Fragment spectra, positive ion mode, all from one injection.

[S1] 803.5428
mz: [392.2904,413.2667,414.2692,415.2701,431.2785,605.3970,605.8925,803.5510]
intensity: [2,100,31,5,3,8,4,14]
Composition C48H76NaO8+; not identified further. Eluted at 236 s.

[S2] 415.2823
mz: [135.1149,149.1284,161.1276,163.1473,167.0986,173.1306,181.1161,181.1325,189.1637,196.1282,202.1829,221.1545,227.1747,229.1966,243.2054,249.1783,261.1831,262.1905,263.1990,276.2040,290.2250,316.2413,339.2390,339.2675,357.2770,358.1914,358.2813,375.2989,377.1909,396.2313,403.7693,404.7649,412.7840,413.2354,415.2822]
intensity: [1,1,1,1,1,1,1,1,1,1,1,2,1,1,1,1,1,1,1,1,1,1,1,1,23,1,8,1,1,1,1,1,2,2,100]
Likely formula C24H40O4 ([M+Na]+, ion C24H40NaO4+). Eluted at 247 s.
Fragment ions: 415.2822 = precursor; 221.1545 = C14H21O2+
Chance of each structure for C24H40O4 [M+Na]+: Deoxycholic acid, CC(CCC(=O)O)C1CCC2C3CCC4CC(O)CCC4(C)C3CC(O)C12C, p=0.07; 2beta,3alpha-Dihydroxy-5beta-cholan-24-oic Acid, CC(CCC(=O)O)C1CCC2C3CCC4CC(O)C(O)CC4(C)C3CCC12C, p=0.04; CC(CCC(=O)O)C1CCC2C3CCC4CC(O)CCC4(C)C3C(O)CC12C, p=0.03; none of these, p=0.86

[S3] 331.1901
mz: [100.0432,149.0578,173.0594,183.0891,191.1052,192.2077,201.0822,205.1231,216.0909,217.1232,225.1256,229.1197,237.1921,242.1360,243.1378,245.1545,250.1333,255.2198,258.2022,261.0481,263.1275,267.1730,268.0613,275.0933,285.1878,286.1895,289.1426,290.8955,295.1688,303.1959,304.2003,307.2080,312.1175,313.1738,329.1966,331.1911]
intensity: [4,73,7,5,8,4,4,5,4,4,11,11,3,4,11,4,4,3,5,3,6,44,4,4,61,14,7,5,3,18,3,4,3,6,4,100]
Likely formula C20H26O4 ([M+H]+, ion C20H27O4+). Eluted at 253 s.
Fragment ions: 331.1911 = precursor; 303.1959 = C19H27O3+; 295.1688 = C20H23O2+; 289.1426 = C17H21O4+; 267.1730 = C19H23O+; 263.1275 = C15H19O4+; 245.1545 = C16H21O2+; 243.1378 = C16H19O2+; 229.1197 = C15H17O2+; 225.1256 = C16H17O+; 217.1232 = C14H17O2+; 205.1231 = C13H17O2+; 191.1052 = C12H15O2+; 173.0594 = C11H9O2+; 149.0578 = C9H9O2+
Chance of each structure for C20H26O4 [M+H]+: Carnosol, CC(C)c1cc2c(c(O)c1O)C13CCCC(C)(C)C1CC2OC3=O, p=0.38; none of these, p=0.62

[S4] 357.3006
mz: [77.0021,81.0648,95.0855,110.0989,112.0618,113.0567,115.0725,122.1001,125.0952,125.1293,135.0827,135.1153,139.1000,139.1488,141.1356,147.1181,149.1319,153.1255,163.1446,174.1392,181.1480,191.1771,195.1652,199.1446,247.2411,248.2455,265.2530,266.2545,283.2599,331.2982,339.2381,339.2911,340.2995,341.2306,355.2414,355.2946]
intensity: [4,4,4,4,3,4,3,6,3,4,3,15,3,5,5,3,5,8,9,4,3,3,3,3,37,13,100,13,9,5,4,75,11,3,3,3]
Likely formula C21H40O4 ([M+H]+, ion C21H41O4+). Eluted at 313 s.
Fragment ions: 339.2911 = C21H39O3+; 283.2599 = C18H35O2+; 265.2530 = C18H33O+; 247.2411 = C18H31+; 153.1255 = C10H17O+; 149.1319 = C11H17+; 139.1488 = C10H19+; 135.1153 = C10H15+

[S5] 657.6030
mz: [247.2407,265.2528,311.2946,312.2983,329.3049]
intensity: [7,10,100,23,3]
Composition C40H81O6+; not identified further. Class: Fatty Acyls. Eluted at 327 s.
Fragment ions: 311.2946 = C20H39O2+; 265.2528 = C18H33O+; 247.2407 = C18H31+

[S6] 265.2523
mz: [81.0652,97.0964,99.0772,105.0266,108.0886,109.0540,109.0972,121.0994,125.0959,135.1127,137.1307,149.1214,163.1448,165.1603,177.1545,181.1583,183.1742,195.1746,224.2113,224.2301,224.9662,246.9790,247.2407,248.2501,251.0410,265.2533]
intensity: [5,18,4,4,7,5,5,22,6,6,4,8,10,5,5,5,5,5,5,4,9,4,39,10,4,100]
Composition C18H33O+; not identified further. Possibly formed in the source. Eluted at 327 s.
Fragment ions: 265.2533 = precursor; 247.2407 = C18H31+; 195.1746 = C13H23O+; 183.1742 = C12H23O+; 181.1583 = C12H21O+; 137.1307 = C10H17+; 125.0959 = C8H13O+; 121.0994 = C9H13+

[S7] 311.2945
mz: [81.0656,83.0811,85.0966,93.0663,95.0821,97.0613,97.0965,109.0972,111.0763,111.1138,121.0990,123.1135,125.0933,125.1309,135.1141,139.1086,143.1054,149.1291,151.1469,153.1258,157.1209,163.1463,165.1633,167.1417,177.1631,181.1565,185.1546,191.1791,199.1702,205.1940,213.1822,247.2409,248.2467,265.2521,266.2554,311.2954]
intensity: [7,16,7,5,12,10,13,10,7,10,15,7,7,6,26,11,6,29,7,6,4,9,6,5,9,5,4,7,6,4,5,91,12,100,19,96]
Likely formula C20H38O2 ([M+H]+, ion C20H39O2+). Eluted at 328 s.
Fragment ions: 311.2954 = precursor; 265.2521 = C18H33O+; 247.2409 = C18H31+; 213.1822 = C13H25O2+; 199.1702 = C12H23O2+; 185.1546 = C11H21O2+; 181.1565 = C12H21O+; 167.1417 = C11H19O+; 165.1633 = C12H21+; 163.1463 = C12H19+; 157.1209 = C9H17O2+; 153.1258 = C10H17O+; 151.1469 = C11H19+; 143.1054 = C8H15O2+; 125.1309 = C9H17+; 121.0990 = C9H13+

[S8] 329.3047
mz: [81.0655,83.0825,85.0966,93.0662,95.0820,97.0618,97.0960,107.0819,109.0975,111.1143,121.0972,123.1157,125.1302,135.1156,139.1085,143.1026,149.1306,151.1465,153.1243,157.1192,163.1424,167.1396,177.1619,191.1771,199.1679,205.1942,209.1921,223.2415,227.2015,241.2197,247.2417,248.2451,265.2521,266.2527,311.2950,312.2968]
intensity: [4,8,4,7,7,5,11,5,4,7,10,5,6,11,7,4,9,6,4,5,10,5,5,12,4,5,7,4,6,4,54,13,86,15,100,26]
Composition C20H41O3+; not identified further. This ion alone may not settle the call. Eluted at 328 s.
Fragment ions: 311.2950 = C20H39O2+; 265.2521 = C18H33O+; 247.2417 = C18H31+; 227.2015 = C14H27O2+; 223.2415 = C16H31+; 177.1619 = C13H21+; 151.1465 = C11H19+; 149.1306 = C11H17+; 135.1156 = C10H15+; 123.1157 = C9H15+

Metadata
Organism: Homo sapiens
MS platform: maXis
This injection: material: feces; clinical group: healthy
Project: DrugMetabolism
